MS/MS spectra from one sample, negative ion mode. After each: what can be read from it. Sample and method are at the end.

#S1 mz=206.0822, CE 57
58.030 / 18% <C2H4NO- loss of C9H8O2>
61.988 / 12%
128.102 / 12%
147.045 / 25% <C9H7O2- loss of C2H5NO>
157.863 / 29%
164.072 / 100% <C9H10NO2- loss of C2H2O>
206.083 / 72% <C11H12NO3- (precursor)>
The ion is C11H12NO3-. Class: Carboxylic acids and derivatives. Observed at 141 s.

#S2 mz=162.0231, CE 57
61.988 / 64%
84.046 / 100% <C4H6NO- loss of CH2O2S>
115.920 / 25%
162.023 / 22% <C5H8NO3S- (precursor)>
The ion is C5H8NO3S-. Class: Carboxylic acids and derivatives. Observed at 295 s.

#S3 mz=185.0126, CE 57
79.957 / 25%
95.952 / 4%
96.960 / 95% <HO4S- loss of C4H8O2>
122.976 / 7% <C2H3O4S- loss of C2H6O2>
185.012 / 100% <C4H9O6S- (precursor)>
Ion C4H9O6S-, likely [M-H]- of C4H10O6S; structure open. Class: Organic sulfuric acids and derivatives. Observed at 241 s.
Candidates for C4H10O6S [M-H]-, with the chance of each: 2-(2-hydroxyethoxy)ethyl hydrogen sulfate, O=S(=O)(O)OCCOCCO (in silico) 20% | none of these 80%

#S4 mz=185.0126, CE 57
59.014 / 3%
61.988 / 5%
79.957 / 24%
94.981 / 3%
95.952 / 4%
96.960 / 100% <HO4S- loss of C4H8O2>
99.926 / 4%
115.921 / 4%
122.975 / 6% <C2H3O4S- loss of C2H6O2>
139.873 / 8%
140.901 / 3%
157.883 / 10%
185.013 / 80% <C4H9O6S- (precursor)>
Ion C4H9O6S-, likely [M-H]- of C4H10O6S; structure open. Class: Organic sulfuric acids and derivatives. Observed at 245 s.
Candidates for C4H10O6S [M-H]-, with the chance of each: 2-(2-hydroxyethoxy)ethyl hydrogen sulfate, O=S(=O)(O)OCCOCCO (in silico) 20% | none of these 80%

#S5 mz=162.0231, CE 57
61.988 / 66%
84.045 / 100% <C4H6NO- loss of CH2O2S>
115.920 / 31%
162.023 / 21% <C5H8NO3S- (precursor)>
The ion is C5H8NO3S-. Class: Carboxylic acids and derivatives. Observed at 280 s.

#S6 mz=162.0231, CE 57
61.988 / 60%
84.046 / 100% <C4H6NO- loss of CH2O2S>
115.920 / 24%
162.023 / 17% <C5H8NO3S- (precursor)>
The ion is C5H8NO3S-. Class: Carboxylic acids and derivatives. Observed at 290 s.

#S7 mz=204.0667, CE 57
61.988 / 21%
70.940 / 14%
99.926 / 28%
113.896 / 16%
115.920 / 31%
116.050 / 17% <C8H6N- loss of C3H4O3>
130.067 / 23% <C9H8N- loss of C2H2O3>
158.061 / 40% <C10H8NO- loss of CH2O2>
172.041 / 19% <C10H6NO2- loss of CH4O>
186.056 / 22% <C11H8NO2- loss of H2O>
204.067 / 100% <C11H10NO3- (precursor)>
The ion is C11H10NO3-. Class: Indoles and derivatives. Observed at 137 s.

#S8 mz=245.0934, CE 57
58.030 / 16% <C2H4NO- loss of C11H9NO2>
61.988 / 39%
74.025 / 57% <C2H4NO2- loss of C11H9NO>
98.025 / 17% <C4H4NO2- loss of C9H9NO>
116.035 / 26% <C4H6NO3- loss of C9H7N>
116.051 / 30% <C8H6N- loss of C5H7NO3>
142.066 / 6% <C10H8N- loss of C3H5NO3>
201.104 / 7% <C12H13N2O- loss of CO2>
203.082 / 64% <C11H11N2O2- loss of C2H2O>
221.084 / 6%
245.094 / 100% <C13H13N2O3- (precursor)>
Formula C13H14N2O3, ion [M-H]-. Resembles N-Acetyltryptophan (CC(=O)NC(Cc1c[nH]c2ccccc12)C(=O)O) but not peak for peak; possibly an isomer. Observed at 162 s.

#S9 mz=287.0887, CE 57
223.840 / 5%
241.083 / 100% <C10H13N2O5- loss of CH2O2>
The ion is C11H15N2O7-. Observed at 152 s.

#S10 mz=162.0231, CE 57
61.988 / 100%
84.046 / 90% <C4H6NO- loss of CH2O2S>
99.926 / 18%
115.921 / 52%
162.023 / 27% <C5H8NO3S- (precursor)>
The ion is C5H8NO3S-. Class: Carboxylic acids and derivatives. Observed at 309 s.

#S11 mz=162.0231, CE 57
61.988 / 100%
84.045 / 55% <C4H6NO- loss of CH2O2S>
102.111 / 12%
115.921 / 41%
The ion is C5H8NO3S-. Class: Carboxylic acids and derivatives. Observed at 271 s.

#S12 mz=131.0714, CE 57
62.031 / 6%
69.034 / 11% <C4H5O- loss of C2H6O2>
85.066 / 100% <C5H9O- loss of CH2O2>
105.998 / 7%
131.071 / 56% <C6H11O3- (precursor)>
The ion is C6H11O3-. Observed at 137 s.

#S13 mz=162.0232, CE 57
61.988 / 51%
78.026 / 8%
84.045 / 100% <C4H6NO- loss of CH2O2S>
115.921 / 21%
119.852 / 7%
144.913 / 8%
162.023 / 16% <C5H8NO3S- (precursor)>
The ion is C5H8NO3S-. Class: Carboxylic acids and derivatives. Observed at 300 s.

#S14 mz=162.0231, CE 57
61.988 / 66%
84.046 / 100% <C4H6NO- loss of CH2O2S>
99.926 / 15%
115.921 / 42%
162.022 / 32% <C5H8NO3S- (precursor)>
The ion is C5H8NO3S-. Observed at 304 s.

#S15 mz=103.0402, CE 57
57.034 / 68% <C3H5O- loss of CH2O2>
87.925 / 40%
89.926 / 25%
103.040 / 100% <C4H7O3- (precursor)>
The ion is C4H7O3-. Observed at 162 s.

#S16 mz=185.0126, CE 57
59.014 / 4%
79.957 / 26%
95.952 / 4%
96.960 / 100% <HO4S- loss of C4H8O2>
122.976 / 7% <C2H3O4S- loss of C2H6O2>
157.884 / 4%
185.012 / 88% <C4H9O6S- (precursor)>
Ion C4H9O6S-, likely [M-H]- of C4H10O6S; structure open. Class: Organic sulfuric acids and derivatives. Observed at 231 s.
Candidates for C4H10O6S [M-H]-, with the chance of each: 2-(2-hydroxyethoxy)ethyl hydrogen sulfate, O=S(=O)(O)OCCOCCO (in silico) 20% | none of these 80%

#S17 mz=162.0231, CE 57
57.035 / 12% <C3H5O- loss of C2H3NO2S>
61.988 / 94%
84.046 / 100% <C4H6NO- loss of CH2O2S>
115.921 / 33%
130.960 / 11%
162.023 / 24% <C5H8NO3S- (precursor)>
The ion is C5H8NO3S-. Class: Carboxylic acids and derivatives. Observed at 276 s.

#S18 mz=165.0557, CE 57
72.993 / 25% <C2HO3- loss of C7H8>
101.039 / 6% <C8H5- loss of CH2O2 + H2O>
117.035 / 5% <C8H5O- loss of CH4O2>
119.050 / 35% <C8H7O- loss of CH2O2>
121.029 / 3%
147.045 / 100% <C9H7O2- loss of H2O>
147.065 / 3%
148.048 / 7%
165.056 / 41% <C9H9O3- (precursor)>
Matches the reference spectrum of 3-phenyllactic acid. Formula C9H10O3, ion [M-H]-, structure O=C(O)C(O)Cc1ccccc1. Belongs to Phenylpropanoids and polyketides > Phenylpropanoic acids. Observed at 139 s.

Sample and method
Species named by the depositors: Eggerthella lenta
Acquired on: Thermo Q Exactive HF hybrid Orbitrap
This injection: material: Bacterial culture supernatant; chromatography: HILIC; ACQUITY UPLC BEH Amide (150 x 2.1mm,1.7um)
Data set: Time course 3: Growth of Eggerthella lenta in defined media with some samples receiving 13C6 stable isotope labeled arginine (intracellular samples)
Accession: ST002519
